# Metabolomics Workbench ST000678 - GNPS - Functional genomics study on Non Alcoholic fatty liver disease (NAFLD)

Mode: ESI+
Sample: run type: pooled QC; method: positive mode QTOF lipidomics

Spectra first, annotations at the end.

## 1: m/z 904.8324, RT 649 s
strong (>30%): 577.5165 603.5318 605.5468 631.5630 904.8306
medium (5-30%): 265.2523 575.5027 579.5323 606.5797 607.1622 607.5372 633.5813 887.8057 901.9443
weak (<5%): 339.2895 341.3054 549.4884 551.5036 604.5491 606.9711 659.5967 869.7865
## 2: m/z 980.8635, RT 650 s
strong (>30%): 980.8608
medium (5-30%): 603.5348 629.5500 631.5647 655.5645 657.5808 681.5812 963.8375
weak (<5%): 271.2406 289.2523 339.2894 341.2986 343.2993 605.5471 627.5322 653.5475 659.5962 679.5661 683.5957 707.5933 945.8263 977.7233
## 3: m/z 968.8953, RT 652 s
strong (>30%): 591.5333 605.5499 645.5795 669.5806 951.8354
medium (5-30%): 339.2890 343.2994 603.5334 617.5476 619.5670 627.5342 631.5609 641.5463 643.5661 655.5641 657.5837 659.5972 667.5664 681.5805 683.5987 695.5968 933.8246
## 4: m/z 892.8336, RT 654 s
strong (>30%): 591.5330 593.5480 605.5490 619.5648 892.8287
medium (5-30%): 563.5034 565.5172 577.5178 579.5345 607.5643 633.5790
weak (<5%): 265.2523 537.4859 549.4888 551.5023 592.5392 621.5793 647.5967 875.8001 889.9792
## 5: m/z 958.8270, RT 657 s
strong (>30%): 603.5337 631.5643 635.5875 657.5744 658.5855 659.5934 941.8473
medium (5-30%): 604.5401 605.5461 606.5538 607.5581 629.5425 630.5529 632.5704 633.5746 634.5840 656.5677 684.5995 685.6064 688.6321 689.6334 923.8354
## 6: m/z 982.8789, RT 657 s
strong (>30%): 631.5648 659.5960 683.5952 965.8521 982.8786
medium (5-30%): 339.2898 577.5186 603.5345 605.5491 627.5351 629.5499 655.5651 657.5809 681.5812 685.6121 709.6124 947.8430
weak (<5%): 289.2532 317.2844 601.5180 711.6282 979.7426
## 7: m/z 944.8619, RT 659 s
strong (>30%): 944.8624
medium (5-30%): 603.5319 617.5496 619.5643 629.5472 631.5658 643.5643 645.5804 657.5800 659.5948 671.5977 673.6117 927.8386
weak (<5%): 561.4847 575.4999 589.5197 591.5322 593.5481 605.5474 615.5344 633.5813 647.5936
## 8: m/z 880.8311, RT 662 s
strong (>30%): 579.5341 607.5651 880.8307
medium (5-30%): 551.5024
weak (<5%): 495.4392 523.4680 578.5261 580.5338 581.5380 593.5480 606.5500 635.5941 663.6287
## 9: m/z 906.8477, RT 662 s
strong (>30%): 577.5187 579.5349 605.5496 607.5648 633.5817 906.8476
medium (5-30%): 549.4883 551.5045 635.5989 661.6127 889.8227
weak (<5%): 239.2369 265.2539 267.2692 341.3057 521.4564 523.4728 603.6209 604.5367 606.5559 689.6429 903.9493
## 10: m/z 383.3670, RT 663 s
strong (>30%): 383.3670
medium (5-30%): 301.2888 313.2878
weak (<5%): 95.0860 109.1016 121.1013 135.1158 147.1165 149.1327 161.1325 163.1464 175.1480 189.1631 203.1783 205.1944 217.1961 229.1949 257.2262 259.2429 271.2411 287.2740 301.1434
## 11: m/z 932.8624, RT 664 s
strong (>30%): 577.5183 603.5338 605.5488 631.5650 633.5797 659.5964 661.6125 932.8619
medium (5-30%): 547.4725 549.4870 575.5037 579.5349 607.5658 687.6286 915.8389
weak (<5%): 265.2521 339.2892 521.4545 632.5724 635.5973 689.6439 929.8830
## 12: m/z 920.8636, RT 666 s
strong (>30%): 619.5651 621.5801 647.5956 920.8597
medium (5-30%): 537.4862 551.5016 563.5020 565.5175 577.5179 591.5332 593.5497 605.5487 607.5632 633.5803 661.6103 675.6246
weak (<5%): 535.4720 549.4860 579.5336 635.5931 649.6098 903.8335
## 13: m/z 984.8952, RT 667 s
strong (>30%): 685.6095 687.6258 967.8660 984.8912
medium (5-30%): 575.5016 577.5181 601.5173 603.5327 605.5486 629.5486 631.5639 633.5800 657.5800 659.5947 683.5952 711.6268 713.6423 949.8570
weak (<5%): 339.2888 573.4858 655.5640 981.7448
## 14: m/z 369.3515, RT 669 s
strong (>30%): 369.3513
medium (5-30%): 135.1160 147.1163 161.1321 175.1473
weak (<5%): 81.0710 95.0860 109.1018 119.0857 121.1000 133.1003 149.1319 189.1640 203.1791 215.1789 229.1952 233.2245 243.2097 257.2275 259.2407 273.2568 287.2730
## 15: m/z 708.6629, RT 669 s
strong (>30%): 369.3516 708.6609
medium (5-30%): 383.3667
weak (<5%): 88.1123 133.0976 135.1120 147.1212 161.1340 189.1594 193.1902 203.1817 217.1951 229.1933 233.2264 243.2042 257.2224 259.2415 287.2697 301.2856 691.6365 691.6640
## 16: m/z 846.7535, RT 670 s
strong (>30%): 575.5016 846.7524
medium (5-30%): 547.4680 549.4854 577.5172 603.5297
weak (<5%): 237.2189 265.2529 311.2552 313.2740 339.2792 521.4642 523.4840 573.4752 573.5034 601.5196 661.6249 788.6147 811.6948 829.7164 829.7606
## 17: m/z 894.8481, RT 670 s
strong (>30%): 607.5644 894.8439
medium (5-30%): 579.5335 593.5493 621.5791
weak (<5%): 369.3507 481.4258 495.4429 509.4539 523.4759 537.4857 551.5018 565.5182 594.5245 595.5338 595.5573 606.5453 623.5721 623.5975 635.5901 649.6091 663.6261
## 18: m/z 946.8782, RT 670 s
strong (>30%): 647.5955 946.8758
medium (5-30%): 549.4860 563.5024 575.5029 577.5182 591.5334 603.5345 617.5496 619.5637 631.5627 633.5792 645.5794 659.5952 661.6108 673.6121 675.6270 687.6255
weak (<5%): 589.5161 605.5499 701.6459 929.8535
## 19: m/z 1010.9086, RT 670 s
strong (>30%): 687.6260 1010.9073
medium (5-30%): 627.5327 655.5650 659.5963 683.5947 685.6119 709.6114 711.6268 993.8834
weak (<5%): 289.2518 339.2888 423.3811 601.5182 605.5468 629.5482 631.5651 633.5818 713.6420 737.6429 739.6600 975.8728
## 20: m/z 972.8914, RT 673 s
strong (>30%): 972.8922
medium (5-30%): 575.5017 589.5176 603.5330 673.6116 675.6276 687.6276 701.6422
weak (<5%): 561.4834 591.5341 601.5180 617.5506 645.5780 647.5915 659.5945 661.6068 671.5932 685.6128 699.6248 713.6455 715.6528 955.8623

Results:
1 (904.8324): [M+NH4]+ of TG 54:2, C57H106O6 (rule-based lipid annotation).
2 (980.8635): [M+NH4]+ of TG 60:6, C63H110O6 (rule-based lipid annotation).
3 (968.8953): No annotation.
4 (892.8336): triacylglycerol; TG 53:1; C56H106O6; [M+NH4]+.
5 (958.8270): Not annotated.
6 (982.8789): Level 3: TG 60:5 | C63H112O6 | [M+NH4]+.
7 (944.8619): triacylglycerol; TG 57:3; C60H110O6; [M+NH4]+.
8 (880.8311): Fragments: 607.5651 C39H75O4+, 579.5341 C37H71O4+, 551.5024 C35H67O4+. [M+NH4]+ of TG 52:0, C55H106O6 (rule-based lipid annotation).
9 (906.8477): Lipid: TG 54:1 (C57H108O6, [M+NH4]+).
10 (383.3670): The ion is C28H47+.
11 (932.8624): Lipid: TG 56:2 (C59H110O6, [M+NH4]+).
12 (920.8636): triacylglycerol; TG 55:1; C58H110O6; [M+NH4]+.
13 (984.8952): Lipid: TG 60:4 (C63H114O6, [M+NH4]+).
14 (369.3515): The ion is C27H45+.
15 (708.6629): Assigned ions: 691.6365 C48H83O2+, 383.3667 C28H47+, 369.3516 C27H45+. Level 3: CE 21:2 | C48H82O2 | [M+NH4]+.
16 (846.7535): [M+NH4]+ of TG 50:3, C53H96O6 (rule-based lipid annotation).
17 (894.8481): [M+NH4]+ of TG 53:0, C56H108O6 (rule-based lipid annotation).
18 (946.8782): Fragment formulas: 675.6270 C44H83O4+, 673.6121 C44H81O4+, 661.6108 C43H81O4+, 647.5955 C42H79O4+, 603.5345 C39H71O4+, 563.5024 C36H67O4+. Lipid: TG 57:2 (C60H112O6, [M+NH4]+). Only the total of carbons and double bonds is known.
19 (1010.9086): [M+NH4]+ of TG 62:5, C65H116O6 (rule-based lipid annotation).
20 (972.8914): Level 3: TG 59:3 | C62H114O6 | [M+NH4]+.
